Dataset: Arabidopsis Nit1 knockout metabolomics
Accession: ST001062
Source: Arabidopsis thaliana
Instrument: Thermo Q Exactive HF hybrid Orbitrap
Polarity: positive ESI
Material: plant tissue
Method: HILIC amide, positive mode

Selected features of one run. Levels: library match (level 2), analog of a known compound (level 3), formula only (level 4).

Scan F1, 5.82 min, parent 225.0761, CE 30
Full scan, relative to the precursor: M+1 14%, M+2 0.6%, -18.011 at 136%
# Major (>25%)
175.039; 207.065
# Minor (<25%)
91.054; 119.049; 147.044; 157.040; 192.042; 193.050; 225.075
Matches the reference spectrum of Sinapic acid. Formula C11H12O5, ion [M+H]+, structure COc1cc(C=CC(=O)O)cc(OC)c1O. (Cinnamic acids and derivatives).
Peaks:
91.054 C7H7+ benzyl/tropylium
119.049 C8H7O+
147.044 C9H7O2+ coumaroyl acylium
175.039 C10H7O3+ (CH6O2 lost)
192.042 C10H8O4+•
193.050 C10H9O4+ (CH4O lost)
207.065 C11H11O4+ (H2O lost)
225.075 precursor

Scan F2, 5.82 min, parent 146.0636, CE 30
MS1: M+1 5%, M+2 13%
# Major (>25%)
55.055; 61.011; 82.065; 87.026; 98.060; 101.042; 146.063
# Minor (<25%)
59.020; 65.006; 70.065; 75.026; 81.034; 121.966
The ion is C6H12NOS+. Likely class: Sulfoxides.
Peaks:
55.055 C4H7+ (C2H5NOS lost)
61.011 C2H5S+ (C4H7NO lost)
65.006 CH5OS+ (C5H7N lost)
70.065 C4H8N+ (C2H4OS lost)
75.026 C3H7S+ (C3H5NO lost)
81.034 C5H5O+ (CH7NS lost)
82.065 C5H8N+ (CH4OS lost)
87.026 C4H7S+ (C2H5NO lost)
98.060 C5H8NO+ (CH4S lost)
101.042 C5H9S+ (CH3NO lost)
146.063 precursor

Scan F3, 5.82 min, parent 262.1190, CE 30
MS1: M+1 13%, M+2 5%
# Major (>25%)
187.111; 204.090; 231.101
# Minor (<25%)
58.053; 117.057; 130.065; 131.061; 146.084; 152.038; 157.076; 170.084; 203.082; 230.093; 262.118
Likely formula C13H15N3O3 ([M+H]+, ion C13H16N3O3+).
Peaks:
117.057 C8H7N+•
130.065 C9H8N+
131.061 C8H7N2+
157.076 C10H9N2+
187.111 C11H13N3+•
203.082 C11H11N2O2+ (C2H5NO lost)
204.090 C11H12N2O2+•
230.093 C12H12N3O2+ (CH4O lost)
231.101 C12H13N3O2+•
262.118 precursor
